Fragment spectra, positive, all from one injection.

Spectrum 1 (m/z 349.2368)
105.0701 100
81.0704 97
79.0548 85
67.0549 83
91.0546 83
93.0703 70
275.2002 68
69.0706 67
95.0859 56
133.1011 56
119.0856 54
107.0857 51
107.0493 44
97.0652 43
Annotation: Ion formula C21H33O4+; adduct and structure open. Confidence 1.00. Collision energy 27.5.
Peak formulas, by exact mass: 275.2002: C18H27O2+ (C3H6O2 lost); 133.1011: C10H13+; 119.0856: C9H11+; 107.0857: C8H11+; 107.0493: C7H7O+; 105.0701: C8H9+; 97.0652: C6H9O+; 95.0859: C7H11+; 93.0703: C7H9+; 91.0546: C7H7+; 81.0704: C6H9+; 79.0548: C6H7+; 69.0706: C5H9+; 67.0549: C5H7+
Ranked candidates for C21H34O5 [M+H-H2O]+: CCC=CCC1C(=O)C=CC1CCCCCCCC(=O)OCC(O)CO, p=38%; none of these, p=62%

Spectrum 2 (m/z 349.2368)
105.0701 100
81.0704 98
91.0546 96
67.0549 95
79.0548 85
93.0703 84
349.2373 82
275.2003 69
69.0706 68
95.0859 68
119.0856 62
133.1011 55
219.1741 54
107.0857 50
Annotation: Ion formula C21H33O4+; adduct and structure open. Confidence 1.00. Collision energy 27.5.
Peak formulas, by exact mass: 349.2373: C21H33O4+ precursor; 275.2003: C18H27O2+ (C3H6O2 lost); 219.1741: C15H23O+ (C6H10O3 lost); 133.1011: C10H13+; 119.0856: C9H11+; 107.0857: C8H11+; 105.0701: C8H9+; 95.0859: C7H11+; 93.0703: C7H9+; 91.0546: C7H7+; 81.0704: C6H9+; 79.0548: C6H7+; 69.0706: C5H9+; 67.0549: C5H7+
Ranked candidates for C21H34O5 [M+H-H2O]+: CCC=CCC1C(=O)C=CC1CCCCCCCC(=O)OCC(O)CO, p=38%; none of these, p=62%

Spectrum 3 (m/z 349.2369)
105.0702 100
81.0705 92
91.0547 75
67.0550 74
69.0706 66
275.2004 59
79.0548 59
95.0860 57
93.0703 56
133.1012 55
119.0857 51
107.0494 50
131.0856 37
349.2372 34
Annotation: Ion formula C21H33O4+; adduct and structure open. Confidence 1.00. Collision energy 27.5.
Peak formulas, by exact mass: 349.2372: C21H33O4+ precursor; 275.2004: C18H27O2+ (C3H6O2 lost); 133.1012: C10H13+; 131.0856: C10H11+; 119.0857: C9H11+; 107.0494: C7H7O+; 105.0702: C8H9+; 95.0860: C7H11+; 93.0703: C7H9+; 91.0547: C7H7+; 81.0705: C6H9+; 79.0548: C6H7+; 69.0706: C5H9+; 67.0550: C5H7+
Ranked candidates for C21H34O5 [M+H-H2O]+: CCC=CCC1C(=O)C=CC1CCCCCCCC(=O)OCC(O)CO, p=38%; none of these, p=62%

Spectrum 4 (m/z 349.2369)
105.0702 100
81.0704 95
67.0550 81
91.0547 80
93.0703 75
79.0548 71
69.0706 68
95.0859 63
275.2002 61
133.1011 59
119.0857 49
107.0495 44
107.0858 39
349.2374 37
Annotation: Ion formula C21H33O4+; adduct and structure open. Confidence 1.00. Collision energy 27.5.
Peak formulas, by exact mass: 349.2374: C21H33O4+ precursor; 275.2002: C18H27O2+ (C3H6O2 lost); 133.1011: C10H13+; 119.0857: C9H11+; 107.0858: C8H11+; 107.0495: C7H7O+; 105.0702: C8H9+; 95.0859: C7H11+; 93.0703: C7H9+; 91.0547: C7H7+; 81.0704: C6H9+; 79.0548: C6H7+; 69.0706: C5H9+; 67.0550: C5H7+
Ranked candidates for C21H34O5 [M+H-H2O]+: CCC=CCC1C(=O)C=CC1CCCCCCCC(=O)OCC(O)CO, p=38%; none of these, p=62%

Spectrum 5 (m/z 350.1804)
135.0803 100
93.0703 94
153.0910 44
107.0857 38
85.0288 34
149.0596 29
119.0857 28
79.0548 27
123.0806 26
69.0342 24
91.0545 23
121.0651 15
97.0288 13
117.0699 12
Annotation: Ion C15H28NO8+, likely [M+NH4]+ of C15H24O8; structure open. Confidence 0.98. Collision energy 27.5.
Peak formulas, by exact mass: 153.0910: C9H13O2+ (C6H15NO6 lost); 149.0596: C9H9O2+; 135.0803: C9H11O+; 123.0806: C8H11O+; 121.0651: C8H9O+; 119.0857: C9H11+; 117.0699: C9H9+; 107.0857: C8H11+; 97.0288: C5H5O2+; 93.0703: C7H9+; 91.0545: C7H7+; 85.0288: C4H5O2+; 79.0548: C6H7+; 69.0342: C4H5O+

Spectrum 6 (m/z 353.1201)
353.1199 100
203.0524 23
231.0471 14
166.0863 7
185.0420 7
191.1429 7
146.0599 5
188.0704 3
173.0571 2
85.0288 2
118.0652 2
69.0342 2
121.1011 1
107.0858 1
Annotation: Ion C15H22NaO8+, likely [M+Na]+ of C15H22O8; structure open. Confidence 0.97. Collision energy 27.5.
Peak formulas, by exact mass: 353.1199: C15H22NaO8+ precursor; 231.0471: C7H12NaO7+ (C8H10O lost); 203.0524: C6H12NaO6+ (C9H10O2 lost); 191.1429: C13H19O+ (C2H3NaO7 lost); 185.0420: C6H10NaO5+ (C9H12O3 lost); 173.0571: C9H10NaO2+ (C6H12O6 lost); 121.1011: C9H13+; 107.0858: C8H11+; 85.0288: C4H5O2+; 69.0342: C4H5O+

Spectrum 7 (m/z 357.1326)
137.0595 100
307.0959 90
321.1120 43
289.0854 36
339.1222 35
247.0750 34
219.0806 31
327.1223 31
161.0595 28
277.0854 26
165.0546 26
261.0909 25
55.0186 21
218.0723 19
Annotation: Ion C20H21O6+, likely [M+H]+ of C20H20O6; structure open. Confidence 0.80. Collision energy 27.5.
Peak formulas, by exact mass: 339.1222: C20H19O5+ (H2O lost); 327.1223: C19H19O5+ (CH2O lost); 321.1120: C20H17O4+ (2 H2O lost); 307.0959: C19H15O4+ (CH6O2 lost); 289.0854: C19H13O3+ (CH8O3 lost); 277.0854: C18H13O3+ (C2H8O3 lost); 261.0909: C18H13O2+ (C2H8O4 lost); 247.0750: C17H11O2+ (C3H10O4 lost); 219.0806: C16H11O+ (C4H10O5 lost); 218.0723: C16H10O+•; 165.0546: C9H9O3+ (C11H12O3 lost); 161.0595: C10H9O2+ (C10H12O4 lost); 137.0595: C8H9O2+; 55.0186: C3H3O+
Ranked candidates for C20H20O6 [M+H]+: Balanophonin, COc1cc(C2Oc3c(OC)cc(C=CC=O)cc3C2CO)ccc1O, p=43%; COc1cc2c(cc1O)-c1c(OC)cc(C=CC=O)cc1C(CO)C2O, p=4%; none of these, p=53%

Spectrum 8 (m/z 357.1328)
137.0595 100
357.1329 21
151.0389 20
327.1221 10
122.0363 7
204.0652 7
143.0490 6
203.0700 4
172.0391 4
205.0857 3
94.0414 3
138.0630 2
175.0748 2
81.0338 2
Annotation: Ion formula C20H21O6+; adduct and structure open. Confidence 1.00. Collision energy 27.5.
Peak formulas, by exact mass: 357.1329: C20H21O6+ precursor; 327.1221: C19H19O5+ (CH2O lost); 151.0389: C8H7O3+; 143.0490: C10H7O+; 137.0595: C8H9O2+
Ranked candidates: Pluviatilol, COc1cc(C2OCC3C(c4ccc5c(c4)OCO5)OCC23)ccc1O as [M+H]+, p=30%; 6-hydroxypinoresinol, COc1cc(C2OCC3C2COC3(O)c2ccc(O)c(OC)c2)ccc1O as [M+H-H2O]+, p=22%; 4alpha-hydroxypinoresinol, COc1cc(C2OC(O)C3C(c4ccc(O)c(OC)c4)OCC23)ccc1O as [M+H-H2O]+, p=8%; COc1cc(C2OCC3(OC3c3ccc(O)c(OC)c3)C2CO)ccc1O as [M+H-H2O]+, p=5%; none of these, p=35%

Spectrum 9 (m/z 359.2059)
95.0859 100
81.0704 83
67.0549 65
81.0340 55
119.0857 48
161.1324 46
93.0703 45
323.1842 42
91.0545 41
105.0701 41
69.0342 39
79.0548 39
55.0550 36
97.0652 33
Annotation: Ion formula C18H31O7+; adduct and structure open. Confidence 1.00. Collision energy 27.5.
Peak formulas, by exact mass: 161.1324: C12H17+ (C6H14O7 lost); 119.0857: C9H11+; 105.0701: C8H9+; 97.0652: C6H9O+; 95.0859: C7H11+; 93.0703: C7H9+; 91.0545: C7H7+; 81.0704: C6H9+; 81.0340: C5H5O+; 79.0548: C6H7+; 69.0342: C4H5O+; 67.0549: C5H7+; 55.0550: C4H7+

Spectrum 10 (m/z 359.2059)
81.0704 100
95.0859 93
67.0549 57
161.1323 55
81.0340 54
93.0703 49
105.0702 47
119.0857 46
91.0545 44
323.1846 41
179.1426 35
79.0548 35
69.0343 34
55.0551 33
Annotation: Ion formula C18H31O7+; adduct and structure open. Confidence 1.00. Collision energy 27.5.
Peak formulas, by exact mass: 323.1846: C18H27O5+ (2 H2O lost); 179.1426: C12H19O+ (C6H12O6 lost); 161.1323: C12H17+ (C6H14O7 lost); 119.0857: C9H11+; 105.0702: C8H9+; 95.0859: C7H11+; 93.0703: C7H9+; 91.0545: C7H7+; 81.0704: C6H9+; 81.0340: C5H5O+; 79.0548: C6H7+; 69.0343: C4H5O+; 67.0549: C5H7+; 55.0551: C4H7+

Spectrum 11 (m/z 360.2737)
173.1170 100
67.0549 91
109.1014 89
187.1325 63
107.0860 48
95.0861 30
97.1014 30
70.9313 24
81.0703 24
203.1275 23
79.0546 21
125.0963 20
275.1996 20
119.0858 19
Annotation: Ion C19H38NO5+, likely [M+NH4]+ of C19H34O5; structure open. Confidence 0.93. Collision energy 27.5.
Peak formulas, by exact mass: 203.1275: C10H19O4+ (C9H19NO lost); 187.1325: C10H19O3+ (C9H19NO2 lost); 173.1170: C9H17O3+ (C10H21NO2 lost); 125.0963: C8H13O+; 119.0858: C9H11+; 109.1014: C8H13+; 107.0860: C8H11+; 97.1014: C7H13+; 95.0861: C7H11+; 81.0703: C6H9+; 79.0546: C6H7+; 67.0549: C5H7+

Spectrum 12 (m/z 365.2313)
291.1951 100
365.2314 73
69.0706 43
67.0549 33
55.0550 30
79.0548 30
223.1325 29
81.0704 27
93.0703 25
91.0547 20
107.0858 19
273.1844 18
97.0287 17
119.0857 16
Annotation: Ion formula C21H33O5+; adduct and structure open. Confidence 0.99. Collision energy 27.5.
Peak formulas, by exact mass: 365.2314: C21H33O5+ precursor; 291.1951: C18H27O3+ (C3H6O2 lost); 273.1844: C18H25O2+ (C3H8O3 lost); 223.1325: C13H19O3+ (C8H14O2 lost); 119.0857: C9H11+; 107.0858: C8H11+; 97.0287: C5H5O2+; 93.0703: C7H9+; 91.0547: C7H7+; 81.0704: C6H9+; 79.0548: C6H7+; 69.0706: C5H9+; 67.0549: C5H7+; 55.0550: C4H7+

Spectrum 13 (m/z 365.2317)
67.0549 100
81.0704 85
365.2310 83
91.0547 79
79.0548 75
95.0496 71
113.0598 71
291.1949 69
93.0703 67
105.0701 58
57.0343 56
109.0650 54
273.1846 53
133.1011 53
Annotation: Ion formula C21H33O5+; adduct and structure open. Confidence 1.00. Collision energy 27.5.
Peak formulas, by exact mass: 365.2310: C21H33O5+ precursor; 291.1949: C18H27O3+ (C3H6O2 lost); 273.1846: C18H25O2+ (C3H8O3 lost); 133.1011: C10H13+; 113.0598: C6H9O2+; 109.0650: C7H9O+; 105.0701: C8H9+; 95.0496: C6H7O+; 93.0703: C7H9+; 91.0547: C7H7+; 81.0704: C6H9+; 79.0548: C6H7+; 67.0549: C5H7+; 57.0343: C3H5O+

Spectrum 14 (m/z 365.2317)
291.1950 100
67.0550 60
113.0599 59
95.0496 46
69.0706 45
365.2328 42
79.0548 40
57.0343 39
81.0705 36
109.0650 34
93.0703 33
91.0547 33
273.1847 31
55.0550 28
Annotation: Ion formula C21H33O5+; adduct and structure open. Confidence 0.99. Collision energy 27.5.
Peak formulas, by exact mass: 365.2328: C21H33O5+ precursor; 291.1950: C18H27O3+ (C3H6O2 lost); 273.1847: C18H25O2+ (C3H8O3 lost); 113.0599: C6H9O2+; 109.0650: C7H9O+; 95.0496: C6H7O+; 93.0703: C7H9+; 91.0547: C7H7+; 81.0705: C6H9+; 79.0548: C6H7+; 69.0706: C5H9+; 67.0550: C5H7+; 57.0343: C3H5O+; 55.0550: C4H7+

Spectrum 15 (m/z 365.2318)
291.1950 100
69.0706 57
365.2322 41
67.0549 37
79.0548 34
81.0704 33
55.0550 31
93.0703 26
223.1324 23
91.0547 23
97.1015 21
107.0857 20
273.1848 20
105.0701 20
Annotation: Ion formula C21H33O5+; adduct and structure open. Confidence 0.99. Collision energy 27.5.
Peak formulas, by exact mass: 365.2322: C21H33O5+ precursor; 291.1950: C18H27O3+ (C3H6O2 lost); 273.1848: C18H25O2+ (C3H8O3 lost); 223.1324: C13H19O3+ (C8H14O2 lost); 107.0857: C8H11+; 105.0701: C8H9+; 97.1015: C7H13+; 93.0703: C7H9+; 91.0547: C7H7+; 81.0704: C6H9+; 79.0548: C6H7+; 69.0706: C5H9+; 67.0549: C5H7+; 55.0550: C4H7+

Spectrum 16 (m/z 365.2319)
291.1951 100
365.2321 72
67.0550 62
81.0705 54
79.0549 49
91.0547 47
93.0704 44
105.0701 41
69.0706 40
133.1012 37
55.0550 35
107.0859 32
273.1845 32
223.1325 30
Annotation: Ion formula C21H33O5+; adduct and structure open. Confidence 0.99. Collision energy 27.5.
Peak formulas, by exact mass: 365.2321: C21H33O5+ precursor; 291.1951: C18H27O3+ (C3H6O2 lost); 273.1845: C18H25O2+ (C3H8O3 lost); 223.1325: C13H19O3+ (C8H14O2 lost); 133.1012: C10H13+; 107.0859: C8H11+; 105.0701: C8H9+; 93.0704: C7H9+; 91.0547: C7H7+; 81.0705: C6H9+; 79.0549: C6H7+; 69.0706: C5H9+; 67.0550: C5H7+; 55.0550: C4H7+

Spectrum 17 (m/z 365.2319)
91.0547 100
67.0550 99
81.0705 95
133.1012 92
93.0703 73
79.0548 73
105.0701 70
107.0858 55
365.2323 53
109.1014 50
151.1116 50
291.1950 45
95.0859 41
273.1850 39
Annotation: Ion formula C21H33O5+; adduct and structure open. Confidence 1.00. Collision energy 27.5.
Peak formulas, by exact mass: 365.2323: C21H33O5+ precursor; 291.1950: C18H27O3+ (C3H6O2 lost); 273.1850: C18H25O2+ (C3H8O3 lost); 151.1116: C10H15O+; 133.1012: C10H13+; 109.1014: C8H13+; 107.0858: C8H11+; 105.0701: C8H9+; 95.0859: C7H11+; 93.0703: C7H9+; 91.0547: C7H7+; 81.0705: C6H9+; 79.0548: C6H7+; 67.0550: C5H7+

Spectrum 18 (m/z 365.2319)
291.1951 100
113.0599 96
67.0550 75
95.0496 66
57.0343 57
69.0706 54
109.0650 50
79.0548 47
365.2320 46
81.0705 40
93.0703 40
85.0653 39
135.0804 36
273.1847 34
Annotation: Ion formula C21H33O5+; adduct and structure open. Confidence 0.99. Collision energy 27.5.
Peak formulas, by exact mass: 365.2320: C21H33O5+ precursor; 291.1951: C18H27O3+ (C3H6O2 lost); 273.1847: C18H25O2+ (C3H8O3 lost); 135.0804: C9H11O+; 113.0599: C6H9O2+; 109.0650: C7H9O+; 95.0496: C6H7O+; 93.0703: C7H9+; 85.0653: C5H9O+; 81.0705: C6H9+; 79.0548: C6H7+; 69.0706: C5H9+; 67.0550: C5H7+; 57.0343: C3H5O+

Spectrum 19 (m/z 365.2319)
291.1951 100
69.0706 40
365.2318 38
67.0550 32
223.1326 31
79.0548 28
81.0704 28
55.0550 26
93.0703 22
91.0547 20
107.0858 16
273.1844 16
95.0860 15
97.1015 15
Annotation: Ion formula C21H33O5+; adduct and structure open. Confidence 0.99. Collision energy 27.5.
Peak formulas, by exact mass: 365.2318: C21H33O5+ precursor; 291.1951: C18H27O3+ (C3H6O2 lost); 273.1844: C18H25O2+ (C3H8O3 lost); 223.1326: C13H19O3+ (C8H14O2 lost); 107.0858: C8H11+; 97.1015: C7H13+; 95.0860: C7H11+; 93.0703: C7H9+; 91.0547: C7H7+; 81.0704: C6H9+; 79.0548: C6H7+; 69.0706: C5H9+; 67.0550: C5H7+; 55.0550: C4H7+

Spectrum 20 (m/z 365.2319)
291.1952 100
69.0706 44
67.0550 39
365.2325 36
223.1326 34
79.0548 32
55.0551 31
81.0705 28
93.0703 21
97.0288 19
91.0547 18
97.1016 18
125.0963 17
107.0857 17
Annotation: Ion formula C21H33O5+; adduct and structure open. Confidence 0.99. Collision energy 27.5.
Peak formulas, by exact mass: 365.2325: C21H33O5+ precursor; 291.1952: C18H27O3+ (C3H6O2 lost); 223.1326: C13H19O3+ (C8H14O2 lost); 125.0963: C8H13O+; 107.0857: C8H11+; 97.1016: C7H13+; 97.0288: C5H5O2+; 93.0703: C7H9+; 91.0547: C7H7+; 81.0705: C6H9+; 79.0548: C6H7+; 69.0706: C5H9+; 67.0550: C5H7+; 55.0551: C4H7+

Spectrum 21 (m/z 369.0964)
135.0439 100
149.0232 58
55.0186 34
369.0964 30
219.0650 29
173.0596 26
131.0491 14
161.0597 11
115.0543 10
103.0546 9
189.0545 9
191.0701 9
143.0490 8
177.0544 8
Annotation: Ion C20H17O7+, likely [M+H]+ of C20H16O7; structure open. Confidence 0.91. Collision energy 27.5.
Peak formulas, by exact mass: 369.0964: C20H17O7+ precursor; 219.0650: C12H11O4+ (C8H6O3 lost); 191.0701: C11H11O3+ (C9H6O4 lost); 189.0545: C11H9O3+ (C9H8O4 lost); 177.0544: C10H9O3+ (C10H8O4 lost); 173.0596: C11H9O2+ (C9H8O5 lost); 161.0597: C10H9O2+; 149.0232: C8H5O3+; 143.0490: C10H7O+; 135.0439: C8H7O2+; 131.0491: C9H7O+; 115.0543: C9H7+; 103.0546: C8H7+; 55.0186: C3H3O+
Ranked candidates: Gmelanone, O=C1C2COC1(c1ccc3c(c1)OCO3)COC2c1ccc2c(c1)OCO2 as [M+H]+, p=11%; Arboreol, OC1(c2ccc3c(c2)OCO3)OCC2C(c3ccc4c(c3)OCO4)OCC21O as [M+H-H2O]+, p=6%; none of these, p=83%

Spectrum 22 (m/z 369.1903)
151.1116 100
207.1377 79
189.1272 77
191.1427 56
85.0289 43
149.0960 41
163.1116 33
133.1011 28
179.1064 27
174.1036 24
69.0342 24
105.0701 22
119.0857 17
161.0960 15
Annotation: Ion formula C19H29O7+; adduct and structure open. Confidence 0.99. Collision energy 27.5.
Peak formulas, by exact mass: 207.1377: C13H19O2+ (C6H10O5 lost); 191.1427: C13H19O+ (C6H10O6 lost); 189.1272: C13H17O+ (C6H12O6 lost); 179.1064: C11H15O2+ (C8H14O5 lost); 174.1036: C12H14O+•; 163.1116: C11H15O+; 161.0960: C11H13O+; 151.1116: C10H15O+; 149.0960: C10H13O+; 133.1011: C10H13+; 119.0857: C9H11+; 105.0701: C8H9+; 85.0289: C4H5O2+; 69.0342: C4H5O+

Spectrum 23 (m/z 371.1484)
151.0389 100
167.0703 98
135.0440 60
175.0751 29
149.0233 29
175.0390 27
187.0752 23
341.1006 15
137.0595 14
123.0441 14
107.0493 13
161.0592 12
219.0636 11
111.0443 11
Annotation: Tentative composition C21H23O6+. Confidence 0.88. Collision energy 27.5.
Peak formulas, by exact mass: 187.0752: C12H11O2+ (C9H12O4 lost); 175.0751: C11H11O2+ (C10H12O4 lost); 175.0390: C10H7O3+ (C11H16O3 lost); 167.0703: C9H11O3+; 161.0592: C10H9O2+; 151.0389: C8H7O3+; 149.0233: C8H5O3+; 137.0595: C8H9O2+; 135.0440: C8H7O2+; 123.0441: C7H7O2+; 111.0443: C6H7O2+; 107.0493: C7H7O+

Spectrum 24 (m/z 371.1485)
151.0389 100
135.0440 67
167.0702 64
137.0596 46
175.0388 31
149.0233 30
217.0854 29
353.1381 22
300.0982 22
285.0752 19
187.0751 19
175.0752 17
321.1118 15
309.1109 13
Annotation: Ion formula C21H23O6+; adduct and structure open. Confidence 0.99. Collision energy 27.5.
Peak formulas, by exact mass: 353.1381: C21H21O5+ (H2O lost); 321.1118: C20H17O4+ (CH6O2 lost); 285.0752: C16H13O5+ (C5H10O lost); 217.0854: C13H13O3+ (C8H10O3 lost); 187.0751: C12H11O2+ (C9H12O4 lost); 175.0752: C11H11O2+ (C10H12O4 lost); 175.0388: C10H7O3+ (C11H16O3 lost); 167.0702: C9H11O3+; 151.0389: C8H7O3+; 149.0233: C8H5O3+; 137.0596: C8H9O2+; 135.0440: C8H7O2+

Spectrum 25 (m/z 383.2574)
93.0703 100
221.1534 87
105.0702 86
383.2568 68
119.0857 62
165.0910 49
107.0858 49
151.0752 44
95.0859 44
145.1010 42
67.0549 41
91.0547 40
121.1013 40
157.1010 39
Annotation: Ion formula C25H35O3+; adduct and structure open. Likely class: Prenol lipids. Confidence 1.00. Collision energy 27.5.
Peak formulas, by exact mass: 383.2568: C25H35O3+ precursor; 221.1534: C14H21O2+ (C11H14O lost); 165.0910: C10H13O2+; 157.1010: C12H13+; 151.0752: C9H11O2+; 145.1010: C11H13+; 121.1013: C9H13+; 119.0857: C9H11+; 107.0858: C8H11+; 105.0702: C8H9+; 95.0859: C7H11+; 93.0703: C7H9+; 91.0547: C7H7+; 67.0549: C5H7+

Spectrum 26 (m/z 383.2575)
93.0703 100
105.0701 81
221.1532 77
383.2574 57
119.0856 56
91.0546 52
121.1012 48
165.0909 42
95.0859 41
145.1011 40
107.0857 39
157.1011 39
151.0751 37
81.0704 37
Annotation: Ion C25H35O3+, likely [M+H]+ of C25H34O3; structure open. Confidence 0.74. Collision energy 27.5.
Peak formulas, by exact mass: 383.2574: C25H35O3+ precursor; 221.1532: C14H21O2+ (C11H14O lost); 165.0909: C10H13O2+; 157.1011: C12H13+; 151.0751: C9H11O2+; 145.1011: C11H13+; 121.1012: C9H13+; 119.0856: C9H11+; 107.0857: C8H11+; 105.0701: C8H9+; 95.0859: C7H11+; 93.0703: C7H9+; 91.0546: C7H7+; 81.0704: C6H9+
Ranked candidates for C25H34O3 [M+H]+: 5,6-epoxy-3-hydroxy-5,6-dihydro-12'-apo-beta-caroten-12'-al, CC(C=O)=CC=CC=C(C)C=CC=C(C)C=CC12OC1(C)CC(O)CC2(C)C, p=25%; CC(C=O)=CC=CC=C(C)C=CC=C(C)C=C=C1C(C)(C)CC(O)CC1(C)O, p=4%; CC(C=CC=C(C)C=CC1=C(C)C(=O)C(O)CC1(C)C)=CC=CC=C(C)CO (in silico), p=3%; none of these, p=68%

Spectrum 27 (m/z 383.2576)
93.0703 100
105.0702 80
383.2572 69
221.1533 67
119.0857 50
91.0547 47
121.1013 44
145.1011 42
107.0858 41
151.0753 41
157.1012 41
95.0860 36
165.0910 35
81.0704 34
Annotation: Ion C25H35O3+, likely [M+H]+ of C25H34O3; structure open. Confidence 0.74. Collision energy 27.5.
Peak formulas, by exact mass: 383.2572: C25H35O3+ precursor; 221.1533: C14H21O2+ (C11H14O lost); 165.0910: C10H13O2+; 157.1012: C12H13+; 151.0753: C9H11O2+; 145.1011: C11H13+; 121.1013: C9H13+; 119.0857: C9H11+; 107.0858: C8H11+; 105.0702: C8H9+; 95.0860: C7H11+; 93.0703: C7H9+; 91.0547: C7H7+; 81.0704: C6H9+
Ranked candidates for C25H34O3 [M+H]+: 5,6-epoxy-3-hydroxy-5,6-dihydro-12'-apo-beta-caroten-12'-al, CC(C=O)=CC=CC=C(C)C=CC=C(C)C=CC12OC1(C)CC(O)CC2(C)C, p=25%; CC(C=O)=CC=CC=C(C)C=CC=C(C)C=C=C1C(C)(C)CC(O)CC1(C)O, p=4%; CC(C=CC=C(C)C=CC1=C(C)C(=O)C(O)CC1(C)C)=CC=CC=C(C)CO (in silico), p=3%; none of these, p=68%

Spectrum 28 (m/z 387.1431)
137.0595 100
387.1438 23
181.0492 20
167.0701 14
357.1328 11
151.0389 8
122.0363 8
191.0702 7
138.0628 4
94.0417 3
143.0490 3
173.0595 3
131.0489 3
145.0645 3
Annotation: Ion formula C21H23O7+; adduct and structure open. Confidence 1.00. Collision energy 27.5.
Peak formulas, by exact mass: 387.1438: C21H23O7+ precursor; 357.1328: C20H21O6+ (CH2O lost); 191.0702: C11H11O3+ (C10H12O4 lost); 181.0492: C9H9O4+; 167.0701: C9H11O3+; 151.0389: C8H7O3+; 137.0595: C8H9O2+

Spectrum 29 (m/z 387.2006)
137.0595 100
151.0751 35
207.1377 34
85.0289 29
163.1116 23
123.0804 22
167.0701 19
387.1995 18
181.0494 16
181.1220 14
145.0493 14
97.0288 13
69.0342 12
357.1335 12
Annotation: Ion formula C19H31O8+; adduct and structure open. Confidence 1.00. Collision energy 27.5.
Peak formulas, by exact mass: 387.1995: C19H31O8+ precursor; 207.1377: C13H19O2+ (C6H12O6 lost); 181.1220: C11H17O2+; 181.0494: C9H9O4+; 167.0701: C9H11O3+; 163.1116: C11H15O+; 151.0751: C9H11O2+; 145.0493: C6H9O4+; 137.0595: C8H9O2+; 123.0804: C8H11O+; 97.0288: C5H5O2+; 85.0289: C4H5O2+; 69.0342: C4H5O+

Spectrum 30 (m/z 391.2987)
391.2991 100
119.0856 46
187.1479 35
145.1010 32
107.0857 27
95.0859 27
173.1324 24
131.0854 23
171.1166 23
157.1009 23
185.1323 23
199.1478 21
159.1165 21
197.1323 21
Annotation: The ion is best explained as C28H39O+. Collision energy 27.5.
Peak formulas, by exact mass: 391.2991: C28H39O+ precursor; 199.1478: C15H19+ (C13H20O lost); 197.1323: C15H17+ (C13H22O lost); 187.1479: C14H19+; 185.1323: C14H17+; 173.1324: C13H17+; 171.1166: C13H15+; 159.1165: C12H15+; 157.1009: C12H13+; 145.1010: C11H13+; 131.0854: C10H11+; 119.0856: C9H11+; 107.0857: C8H11+; 95.0859: C7H11+

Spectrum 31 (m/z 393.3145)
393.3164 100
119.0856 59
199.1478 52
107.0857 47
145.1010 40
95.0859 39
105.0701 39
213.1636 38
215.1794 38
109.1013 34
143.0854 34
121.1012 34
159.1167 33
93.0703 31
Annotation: Ion formula C28H41O+; adduct and structure open. Confidence 0.95. Collision energy 27.5.
Peak formulas, by exact mass: 393.3164: C28H41O+ precursor; 215.1794: C16H23+ (C12H18O lost); 213.1636: C16H21+ (C12H20O lost); 199.1478: C15H19+ (C13H22O lost); 159.1167: C12H15+; 145.1010: C11H13+; 143.0854: C11H11+; 121.1012: C9H13+; 119.0856: C9H11+; 109.1013: C8H13+; 107.0857: C8H11+; 105.0701: C8H9+; 95.0859: C7H11+; 93.0703: C7H9+

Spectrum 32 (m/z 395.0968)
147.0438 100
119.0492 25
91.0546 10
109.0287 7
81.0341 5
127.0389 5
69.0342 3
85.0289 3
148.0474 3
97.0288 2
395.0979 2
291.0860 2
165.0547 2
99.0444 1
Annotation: Tentative composition C18H19O10+. Confidence 0.85. Collision energy 27.5.
Peak formulas, by exact mass: 395.0979: C18H19O10+ precursor; 147.0438: C9H7O2+; 127.0389: C6H7O3+; 119.0492: C8H7O+; 109.0287: C6H5O2+; 91.0546: C7H7+; 81.0341: C5H5O+

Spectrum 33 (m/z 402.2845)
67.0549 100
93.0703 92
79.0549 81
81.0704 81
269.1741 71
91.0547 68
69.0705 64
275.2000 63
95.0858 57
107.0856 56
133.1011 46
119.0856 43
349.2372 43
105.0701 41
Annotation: Ion formula C21H40NO6+; adduct and structure open. Confidence 1.00. Collision energy 27.5.
Peak formulas, by exact mass: 349.2372: C21H33O4+ (2 H2O + NH3 lost); 275.2000: C18H27O2+ (C3H13NO4 lost); 269.1741: C15H25O4+ (C6H15NO2 lost); 133.1011: C10H13+; 119.0856: C9H11+; 107.0856: C8H11+; 105.0701: C8H9+; 95.0858: C7H11+; 93.0703: C7H9+; 91.0547: C7H7+; 81.0704: C6H9+; 79.0549: C6H7+; 69.0705: C5H9+; 67.0549: C5H7+

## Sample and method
Organism listed for the study: Catalpa ovata
Mass spectrometer: Q Exactive
Study: Reference metabolome of Catalpa ovata, several tissues, redundant spectra removed
